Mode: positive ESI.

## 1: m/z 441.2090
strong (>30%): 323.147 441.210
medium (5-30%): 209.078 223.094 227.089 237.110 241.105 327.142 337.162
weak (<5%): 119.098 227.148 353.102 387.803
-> C20H34NaO9+; most likely C20H34O9 as [M+Na]+. No structure assigned. Elutes at 325 s.
Peak formulas, by exact mass: 209.078 C9H14NaO4+ | 223.094 C10H16NaO4+ | 227.089 C9H16NaO5+ | 237.110 C11H18NaO4+ | 241.105 C10H18NaO5+ | 323.147 C15H24NaO6+ | 327.142 C14H24NaO7+ | 337.162 C16H26NaO6+ | 441.210 precursor

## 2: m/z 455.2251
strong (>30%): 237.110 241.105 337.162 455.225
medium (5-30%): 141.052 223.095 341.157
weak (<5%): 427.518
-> C21H36NaO9+; most likely C21H36O9 as [M+Na]+. No structure assigned. Elutes at 347 s.
Peak formulas, by exact mass: 141.052 C5H10NaO3+ | 223.095 C10H16NaO4+ | 237.110 C11H18NaO4+ | 241.105 C10H18NaO5+ | 337.162 C16H26NaO6+ | 341.157 C15H26NaO7+ | 455.225 precursor

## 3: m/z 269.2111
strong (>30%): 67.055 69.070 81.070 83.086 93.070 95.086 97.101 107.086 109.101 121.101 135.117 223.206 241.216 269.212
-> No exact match. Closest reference: FA 16:1 ([M+H]+ 255.2319), shifted by +13.9793 (+O -H2). Ion C16H29O3+, neutral C16H28O3. Suggests CH2 oxidized to a carbonyl. The link is tentative. Elutes at 336 s.
Peak formulas, by exact mass: 67.055 C5H7+ | 69.070 C5H9+ | 81.070 C6H9+ | 83.086 C6H11+ | 93.070 C7H9+ | 95.086 C7H11+ | 97.101 C7H13+ | 107.086 C8H11+ | 109.101 C8H13+ | 121.101 C9H13+ | 135.117 C10H15+ | 269.212 precursor

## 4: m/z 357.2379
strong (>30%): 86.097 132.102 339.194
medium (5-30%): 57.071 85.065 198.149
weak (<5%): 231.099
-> C18H33N2O5+; most likely C18H32N2O5 as [M+H]+. No structure assigned. Class: Carboxylic acids and derivatives. Elutes at 320 s.
Peak formulas, by exact mass: 57.071 C4H9+ | 85.065 C5H9O+ | 86.097 C5H12N+ | 132.102 C6H14NO2+ | 198.149 C11H20NO2+

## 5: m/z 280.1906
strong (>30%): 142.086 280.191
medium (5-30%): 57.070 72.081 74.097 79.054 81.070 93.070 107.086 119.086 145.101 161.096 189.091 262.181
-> The ion is C16H26NO3+. Elutes at 335 s.
Peak formulas, by exact mass: 57.070 C4H9+ | 72.081 C4H10N+ | 74.097 C4H12N+ | 79.054 C6H7+ | 81.070 C6H9+ | 93.070 C7H9+ | 107.086 C8H11+ | 119.086 C9H11+ | 142.086 C7H12NO2+ | 145.101 C11H13+ | 161.096 C11H13O+ | 262.181 C16H24NO2+ (H2O lost) | 280.191 precursor

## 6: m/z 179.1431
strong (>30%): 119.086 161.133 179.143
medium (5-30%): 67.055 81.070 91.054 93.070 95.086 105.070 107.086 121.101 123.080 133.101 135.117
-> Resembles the [M+H-2H2O]+ spectrum of 10-Hydroxydecanoic acid (O=C(O)CCCCCCCCCO, m/z 153.1274); the precursor differs by +C2H2. That gives C12H19O+. Most simply C2H2 more (two carbons and a double bond), position undetermined. Treat the relationship as a lead only. Elutes at 331 s.
Peak formulas, by exact mass: 67.055 C5H7+ | 81.070 C6H9+ (C6H10O lost) | 91.054 C7H7+ (C5H12O lost) | 93.070 C7H9+ (C5H10O lost) | 95.086 C7H11+ (C5H8O lost) | 105.070 C8H9+ (C4H10O lost) | 107.086 C8H11+ (C4H8O lost) | 119.086 C9H11+ (C3H8O lost) | 121.101 C9H13+ (C3H6O lost) | 123.080 C8H11O+ (C4H8 lost) | 133.101 C10H13+ (C2H6O lost) | 135.117 C10H15+ (C2H4O lost) | 161.133 C12H17+ (H2O lost) | 179.143 precursor

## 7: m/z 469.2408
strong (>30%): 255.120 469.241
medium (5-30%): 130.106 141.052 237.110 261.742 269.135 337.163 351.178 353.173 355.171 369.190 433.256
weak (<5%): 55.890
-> C22H38NaO9+; most likely C22H38O9 as [M+Na]+. No structure assigned. Elutes at 330 s.
Peak formulas, by exact mass: 141.052 C5H10NaO3+ | 237.110 C11H18NaO4+ | 255.120 C11H20NaO5+ | 337.163 C16H26NaO6+ | 351.178 C17H28NaO6+ | 369.190 C17H30NaO7+ | 469.241 precursor

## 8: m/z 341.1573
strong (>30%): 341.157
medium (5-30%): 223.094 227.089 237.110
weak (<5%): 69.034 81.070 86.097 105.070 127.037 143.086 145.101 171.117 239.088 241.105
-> C15H26NaO7+; most likely C15H26O7 as [M+Na]+. No structure assigned. Elutes at 273 s.
Peak formulas, by exact mass: 69.034 C4H5O+ | 81.070 C6H9+ | 105.070 C8H9+ | 127.037 C4H8NaO3+ | 143.086 C11H11+ | 145.101 C11H13+ | 171.117 C13H15+ | 223.094 C10H16NaO4+ | 227.089 C9H16NaO5+ | 237.110 C11H18NaO4+ | 241.105 C10H18NaO5+ | 341.157 precursor

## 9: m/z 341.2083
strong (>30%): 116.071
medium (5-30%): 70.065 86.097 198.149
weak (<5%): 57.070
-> C17H29N2O5+; most likely C17H28N2O5 as [M+H]+. No structure assigned. Elutes at 284 s.
Peak formulas, by exact mass: 57.070 C4H9+ | 70.065 C4H8N+ | 86.097 C5H12N+ | 116.071 C5H10NO2+ | 198.149 C11H20NO2+
Ranked candidates for C17H28N2O5 [M+H]+: 0.08 CCC(C)C(=O)C(=O)NC(C(=O)N1CCCC1C(=O)O)C(C)CC (in silico) | 0.03 CCC(C)C(NC(=O)C(=O)CC(C)C)C(=O)N1CCCC1C(=O)O (in silico) | 0.89 none of these

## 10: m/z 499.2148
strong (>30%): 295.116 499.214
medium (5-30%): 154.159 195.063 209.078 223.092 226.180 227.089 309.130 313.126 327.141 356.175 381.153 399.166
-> C22H36NaO11+; most likely C22H36O11 as [M+Na]+. No structure assigned. Elutes at 292 s.
Peak formulas, by exact mass: 195.063 C8H12NaO4+ | 209.078 C9H14NaO4+ | 227.089 C9H16NaO5+ | 295.116 C13H20NaO6+ | 309.130 C14H22NaO6+ | 313.126 C13H22NaO7+ | 327.141 C14H24NaO7+ | 381.153 C17H26NaO8+ | 399.166 C19H27O9+ | 499.214 precursor

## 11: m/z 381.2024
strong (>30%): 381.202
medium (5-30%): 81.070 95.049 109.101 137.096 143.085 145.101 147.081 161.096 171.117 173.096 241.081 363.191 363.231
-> Ion formula probably C19H29N2O6+. Elutes at 350 s.
Peak formulas, by exact mass: 81.070 C6H9+ | 95.049 C6H7O+ | 109.101 C8H13+ | 137.096 C9H13O+ | 143.085 C11H11+ | 145.101 C11H13+ | 147.081 C10H11O+ | 161.096 C11H13O+ | 171.117 C13H15+ | 173.096 C12H13O+ | 363.191 C19H27N2O5+ (H2O lost) | 381.202 precursor

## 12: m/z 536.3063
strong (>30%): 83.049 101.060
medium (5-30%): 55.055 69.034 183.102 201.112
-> C25H46NO11+; most likely C25H42O11 as [M+NH4]+. No structure assigned. Elutes at 342 s.
Peak formulas, by exact mass: 55.055 C4H7+ | 69.034 C4H5O+ | 83.049 C5H7O+ | 101.060 C5H9O2+ | 183.102 C10H15O3+ | 201.112 C10H17O4+

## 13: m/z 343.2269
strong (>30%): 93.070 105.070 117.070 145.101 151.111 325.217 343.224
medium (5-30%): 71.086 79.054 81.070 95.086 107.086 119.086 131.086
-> No annotation. Elutes at 353 s.

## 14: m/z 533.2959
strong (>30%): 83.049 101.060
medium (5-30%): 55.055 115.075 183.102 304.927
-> The ion is C26H45O11+. Elutes at 384 s.
Peak formulas, by exact mass: 55.055 C4H7+ | 83.049 C5H7O+ | 101.060 C5H9O2+ | 115.075 C6H11O2+ | 183.102 C10H15O3+

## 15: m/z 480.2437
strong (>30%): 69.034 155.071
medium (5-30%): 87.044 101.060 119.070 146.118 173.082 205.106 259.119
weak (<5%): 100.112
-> C21H38NO11+; most likely C21H34O11 as [M+NH4]+. No structure assigned. Elutes at 295 s.
Peak formulas, by exact mass: 69.034 C4H5O+ | 87.044 C4H7O2+ | 101.060 C5H9O2+ | 119.070 C5H11O3+ | 155.071 C8H11O3+
Ranked candidates for C21H34O11 [M+NH4]+: 0.20 COC(=O)CC(C)OC(=O)CC(C)OC(=O)CC(C)OC(=O)CC(C)OC(=O)CC(C)O (in silico) | 0.80 none of these

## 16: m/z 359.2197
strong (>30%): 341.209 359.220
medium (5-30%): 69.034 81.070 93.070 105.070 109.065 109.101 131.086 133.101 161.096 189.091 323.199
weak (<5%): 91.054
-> C20H32NaO4+; most likely C20H32O4 as [M+Na]+. No structure assigned. Elutes at 312 s.
Peak formulas, by exact mass: 69.034 C4H5O+ | 81.070 C6H9+ | 91.054 C7H7+ | 93.070 C7H9+ | 105.070 C8H9+ | 109.065 C7H9O+ | 109.101 C8H13+ | 131.086 C10H11+ | 133.101 C10H13+ | 161.096 C11H13O+ | 189.091 C12H13O2+ | 341.209 C20H30NaO3+ (H2O lost) | 359.220 precursor
Ranked candidates for C20H32O4 [M+Na]+: 0.24 PGB1, CCCCCC(O)C=CC1=C(CCCCCCC(=O)O)C(=O)CC1 | 0.03 CC(C)=CCCC(=CCCC(C)=CCCC(=CCO)CO)C(=O)O | 0.73 none of these

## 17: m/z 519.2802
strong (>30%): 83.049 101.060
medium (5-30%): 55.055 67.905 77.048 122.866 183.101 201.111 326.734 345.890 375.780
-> The ion is C25H43O11+. Another ion of the same compound would help confirm this. Elutes at 343 s.
Peak formulas, by exact mass: 55.055 C4H7+ | 83.049 C5H7O+ | 101.060 C5H9O2+ | 183.101 C10H15O3+ | 201.111 C10H17O4+

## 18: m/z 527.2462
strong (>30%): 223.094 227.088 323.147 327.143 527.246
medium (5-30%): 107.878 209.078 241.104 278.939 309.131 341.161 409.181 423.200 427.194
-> C24H40NaO11+; most likely C24H40O11 as [M+Na]+. No structure assigned. Elutes at 323 s.
Peak formulas, by exact mass: 209.078 C9H14NaO4+ | 223.094 C10H16NaO4+ | 227.088 C9H16NaO5+ | 241.104 C10H18NaO5+ | 309.131 C14H22NaO6+ | 323.147 C15H24NaO6+ | 327.143 C14H24NaO7+ | 341.161 C17H25O7+ | 423.200 C20H32NaO8+ | 427.194 C19H32NaO9+ | 527.246 precursor

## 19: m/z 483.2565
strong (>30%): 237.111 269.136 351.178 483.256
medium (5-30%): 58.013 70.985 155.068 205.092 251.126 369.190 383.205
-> Not annotated. Elutes at 347 s.

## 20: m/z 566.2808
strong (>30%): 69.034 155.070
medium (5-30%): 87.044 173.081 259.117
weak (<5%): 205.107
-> C25H44NO13+; most likely C25H40O13 as [M+NH4]+. No structure assigned. Elutes at 319 s.
Peak formulas, by exact mass: 69.034 C4H5O+ | 87.044 C4H7O2+ | 155.070 C8H11O3+ | 173.081 C8H13O4+ | 205.107 C9H17O5+
Ranked candidates for C25H40O13 [M+NH4]+: 0.20 COC(=O)CC(C)OC(=O)CC(C)OC(=O)CC(C)OC(=O)CC(C)OC(=O)CC(C)OC(=O)CC(C)O (in silico) | 0.80 none of these

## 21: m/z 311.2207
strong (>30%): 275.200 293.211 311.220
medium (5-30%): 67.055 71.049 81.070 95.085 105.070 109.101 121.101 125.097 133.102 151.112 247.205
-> Not annotated. Elutes at 303 s.

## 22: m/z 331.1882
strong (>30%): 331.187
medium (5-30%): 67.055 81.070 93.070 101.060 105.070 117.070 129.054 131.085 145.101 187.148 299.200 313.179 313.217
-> The ion is C18H28NaO4+. Another ion of the same compound would help confirm this. Elutes at 339 s.
Peak formulas, by exact mass: 67.055 C5H7+ | 81.070 C6H9+ | 93.070 C7H9+ | 101.060 C5H9O2+ | 105.070 C8H9+ | 117.070 C9H9+ | 129.054 C6H9O3+ | 131.085 C10H11+ | 145.101 C11H13+ | 187.148 C14H19+ | 331.187 precursor

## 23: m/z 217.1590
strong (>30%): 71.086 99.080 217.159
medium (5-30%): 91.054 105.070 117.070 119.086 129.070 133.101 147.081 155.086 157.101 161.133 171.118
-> The ion is C15H21O+. Elutes at 399 s.
Peak formulas, by exact mass: 71.086 C5H11+ | 91.054 C7H7+ | 99.080 C6H11O+ | 105.070 C8H9+ | 117.070 C9H9+ | 119.086 C9H11+ (C6H10O lost) | 129.070 C10H9+ (C5H12O lost) | 133.101 C10H13+ (C5H8O lost) | 147.081 C10H11O+ (C5H10 lost) | 155.086 C12H11+ (C3H10O lost) | 157.101 C12H13+ (C3H8O lost) | 161.133 C12H17+ (C3H4O lost) | 171.118 C13H15+ (C2H6O lost) | 217.159 precursor

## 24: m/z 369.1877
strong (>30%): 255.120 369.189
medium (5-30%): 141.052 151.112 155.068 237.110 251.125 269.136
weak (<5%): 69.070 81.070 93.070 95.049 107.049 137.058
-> C17H30NaO7+; most likely C17H30O7 as [M+Na]+. No structure assigned. Elutes at 287 s.
Peak formulas, by exact mass: 69.070 C5H9+ | 81.070 C6H9+ | 93.070 C7H9+ | 95.049 C6H7O+ | 107.049 C7H7O+ | 137.058 C6H10NaO2+ | 141.052 C5H10NaO3+ | 151.112 C10H15O+ | 155.068 C6H12NaO3+ | 237.110 C11H18NaO4+ | 251.125 C12H20NaO4+ | 255.120 C11H20NaO5+ | 269.136 C12H22NaO5+ | 369.189 precursor

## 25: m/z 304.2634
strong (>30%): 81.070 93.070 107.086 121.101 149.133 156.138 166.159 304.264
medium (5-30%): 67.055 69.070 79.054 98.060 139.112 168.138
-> The ion is C20H34NO+. Elutes at 289 s.
Peak formulas, by exact mass: 67.055 C5H7+ | 69.070 C5H9+ | 79.054 C6H7+ | 81.070 C6H9+ | 93.070 C7H9+ | 98.060 C5H8NO+ | 107.086 C8H11+ | 121.101 C9H13+ | 139.112 C9H15O+ | 149.133 C11H17+ | 156.138 C9H18NO+ | 166.159 C11H20N+ | 168.138 C10H18NO+ | 304.264 precursor

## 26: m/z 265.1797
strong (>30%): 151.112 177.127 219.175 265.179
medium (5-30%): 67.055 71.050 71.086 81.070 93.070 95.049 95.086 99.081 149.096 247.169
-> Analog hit: FA 18:3;O | [M+H]+ | delta -30.0470 | -C2H6. Formula C16H24O3, [M+H]+. The formula is firmer than the structure. Elutes at 333 s.
Peak formulas, by exact mass: 67.055 C5H7+ | 71.086 C5H11+ | 81.070 C6H9+ | 93.070 C7H9+ | 95.049 C6H7O+ | 95.086 C7H11+ | 99.081 C6H11O+ | 149.096 C10H13O+ | 151.112 C10H15O+ | 219.175 C15H23O+ (CH2O2 lost) | 247.169 C16H23O2+ (H2O lost) | 265.179 precursor

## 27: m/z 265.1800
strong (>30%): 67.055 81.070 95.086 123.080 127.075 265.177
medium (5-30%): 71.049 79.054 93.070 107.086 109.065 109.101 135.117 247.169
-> Unknown. Elutes at 300 s.

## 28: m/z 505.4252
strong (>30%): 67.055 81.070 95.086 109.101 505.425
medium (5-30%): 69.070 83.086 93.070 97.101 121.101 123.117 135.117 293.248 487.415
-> The ion is C32H57O4+. Elutes at 358 s.
Peak formulas, by exact mass: 67.055 C5H7+ | 69.070 C5H9+ | 81.070 C6H9+ | 83.086 C6H11+ | 93.070 C7H9+ | 95.086 C7H11+ | 97.101 C7H13+ | 109.101 C8H13+ | 121.101 C9H13+ | 123.117 C9H15+ | 135.117 C10H15+ | 293.248 C19H33O2+ | 487.415 C32H55O3+ (H2O lost) | 505.425 precursor

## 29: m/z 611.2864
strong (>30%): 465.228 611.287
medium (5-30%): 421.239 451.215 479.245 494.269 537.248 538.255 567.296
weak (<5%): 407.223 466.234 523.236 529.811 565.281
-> C35H39N4O6+; most likely C35H38N4O6 as [M+H]+. No structure assigned. Elutes at 394 s.
Peak formulas, by exact mass: 451.215 C30H29NO3+• | 465.228 C29H29N4O2+ | 479.245 C30H31N4O2+ | 494.269 C33H36NO3+ | 565.281 C34H37N4O4+ (CH2O2 lost) | 567.296 C34H39N4O4+ (CO2 lost) | 611.287 precursor
Ranked candidates for C35H38N4O6 [M+H]+: 0.06 CCC1=C(C)C2=NC1=CC1=NC(=C(CC(=O)OC)C3=NC(=CC4=NC(=C2)C(CC)=C4C)C(C)C3CCC(=O)O)C(C(=O)O)=C1C (in silico) | 0.06 CCC1c2cc3[nH]c4c(c3C)C(=O)C(C(=O)O)c4c3nc(cc4[nH]c(cc(n2)C1C)c(C(C)=O)c4C)C(C)C3CCC(=O)OC | 0.88 none of these

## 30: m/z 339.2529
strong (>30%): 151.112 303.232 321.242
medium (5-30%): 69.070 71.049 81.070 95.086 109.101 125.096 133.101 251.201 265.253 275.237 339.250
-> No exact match. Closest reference: FA 18:2;O ([M+H]+ 297.2424), shifted by +42.0106 (+C2H2O). Ion C20H35O4+, neutral C20H34O4. Treat the relationship as a lead only. Elutes at 344 s.
Peak formulas, by exact mass: 81.070 C6H9+ | 95.086 C7H11+ | 109.101 C8H13+ | 125.096 C8H13O+ | 133.101 C10H13+ | 151.112 C10H15O+ | 275.237 C19H31O+ (CH2O2 + H2O lost) | 303.232 C20H31O2+ (2 H2O lost) | 321.242 C20H33O3+ (H2O lost) | 339.250 precursor

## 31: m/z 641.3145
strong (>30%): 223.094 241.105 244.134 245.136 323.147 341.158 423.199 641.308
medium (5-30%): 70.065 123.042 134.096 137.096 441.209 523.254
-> C30H50NaO13+; most likely C30H50O13 as [M+Na]+. No structure assigned. Elutes at 373 s.
Peak formulas, by exact mass: 123.042 C5H8NaO2+ | 137.096 C9H13O+ | 223.094 C10H16NaO4+ | 241.105 C10H18NaO5+ | 245.136 C10H22NaO5+ | 323.147 C15H24NaO6+ | 341.158 C15H26NaO7+ | 423.199 C20H32NaO8+ | 441.209 C20H34NaO9+ | 523.254 C27H39O10+ | 641.308 precursor

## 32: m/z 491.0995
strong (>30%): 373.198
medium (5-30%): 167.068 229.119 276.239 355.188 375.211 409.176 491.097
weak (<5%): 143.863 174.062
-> No annotation. Elutes at 285 s.

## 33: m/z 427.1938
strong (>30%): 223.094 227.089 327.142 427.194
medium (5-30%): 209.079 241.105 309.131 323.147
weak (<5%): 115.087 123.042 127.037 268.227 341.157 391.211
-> C19H32NaO9+; most likely C19H32O9 as [M+Na]+. No structure assigned. Elutes at 283 s.
Peak formulas, by exact mass: 123.042 C5H8NaO2+ | 127.037 C4H8NaO3+ | 209.079 C9H14NaO4+ | 223.094 C10H16NaO4+ | 227.089 C9H16NaO5+ | 241.105 C10H18NaO5+ | 309.131 C14H22NaO6+ | 323.147 C15H24NaO6+ | 327.142 C14H24NaO7+ | 341.157 C15H26NaO7+ (C4H6O2 lost) | 427.194 precursor

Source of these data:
Source given for the study: environmental samples
MS platform: Q Exactive
Study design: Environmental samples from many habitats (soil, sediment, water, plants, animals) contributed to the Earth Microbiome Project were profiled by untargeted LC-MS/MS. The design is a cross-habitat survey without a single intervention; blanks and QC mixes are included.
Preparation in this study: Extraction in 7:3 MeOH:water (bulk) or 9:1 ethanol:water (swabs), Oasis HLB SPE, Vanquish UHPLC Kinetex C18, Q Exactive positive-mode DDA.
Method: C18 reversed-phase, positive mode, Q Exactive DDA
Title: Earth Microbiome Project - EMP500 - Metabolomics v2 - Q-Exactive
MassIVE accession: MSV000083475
